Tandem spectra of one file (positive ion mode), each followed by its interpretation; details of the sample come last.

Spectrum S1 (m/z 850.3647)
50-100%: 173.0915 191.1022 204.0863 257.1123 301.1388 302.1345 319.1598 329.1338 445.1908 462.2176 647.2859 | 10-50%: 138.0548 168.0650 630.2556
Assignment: C34H56N7O18+; most likely C34H55N7O18 as [M+H]+. No structure assigned. Likely class: Carboxylic acids and derivatives. Retention 3.3 min.
Ranked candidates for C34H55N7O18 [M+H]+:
- CC(=O)NC1C(OC2C3COC(O3)C(NC(C)=O)C2OC(C)C(=O)NC(C)C(=O)NC(CCC(=O)NC(CCCC(N)C(=O)O)C(=O)O)C(N)=O)OC(CO)C(O)C1O: 43%
- not listed: 57%
Peaks:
- 138.0548 C7H8NO2+
- 168.0650 C8H10NO3+
- 173.0915 C7H13N2O3+
- 191.1022 C7H15N2O4+
- 204.0863 C8H14NO5+
- 301.1388 C13H21N2O6+
- 302.1345 C12H20N3O6+
- 319.1598 C10H21N7O5+•
- 329.1338 C14H21N2O7+

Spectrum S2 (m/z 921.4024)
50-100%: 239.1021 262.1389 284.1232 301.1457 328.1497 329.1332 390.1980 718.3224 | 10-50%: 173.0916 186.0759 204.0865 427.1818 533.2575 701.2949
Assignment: C37H61N8O19+; most likely C37H60N8O19 as [M+H]+. No structure assigned. Likely class: Carboxylic acids and derivatives. Retention 3.5 min.
Peaks:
- 173.0916 C7H13N2O3+
- 186.0759 C8H12NO4+
- 204.0865 C8H14NO5+
- 239.1021 C11H15N2O4+
- 262.1389 C10H20N3O5+
- 284.1232 C10H16N6O4+•
- 301.1457 C19H17N4+
- 328.1497 C14H22N3O6+
- 533.2575 C21H37N6O10+
- 701.2949 C24H45N8O16+

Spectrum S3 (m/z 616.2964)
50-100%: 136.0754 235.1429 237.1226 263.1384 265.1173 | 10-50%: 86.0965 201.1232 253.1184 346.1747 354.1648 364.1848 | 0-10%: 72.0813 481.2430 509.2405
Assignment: C30H42N5O9+; most likely C30H41N5O9 as [M+H]+. No structure assigned. Likely class: Carboxylic acids and derivatives. Retention 4.4 min.
Ranked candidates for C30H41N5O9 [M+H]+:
- CC(NC(=O)C(Cc1ccc(O)cc1)NC(=O)C(NC(=O)C(NC(=O)C(N)Cc1ccc(O)cc1)C(C)C)C(C)O)C(=O)O (in silico): 15%
- not listed: 85%
Peaks:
- 72.0813 C4H10N+
- 86.0965 C5H12N+
- 136.0754 C8H10NO+
- 201.1232 C9H17N2O3+
- 235.1429 C11H17N5O+•
- 237.1226 C12H17N2O3+
- 253.1184 C12H17N2O4+
- 263.1384 C14H19N2O3+
- 265.1173 C11H15N5O3+•
- 481.2430 C25H37O9+
- 509.2405 C27H33N4O6+

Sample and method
Organism: Microcystis aeruginosa
MS platform: Orbitrap Fusion
Study design: Cobalamin chemotyping of cyanobacterial cultures: Microcystis aeruginosa strains PCC7806 and PCC9806 are analysed for cobalamin (vitamin B12) and related corrinoids. Spirulina and a vitamin B12 standard are included for comparison.
Strain: PCC7806
Material: cyanobacterial culture
Study: Microcystis cobalamin chemotyping
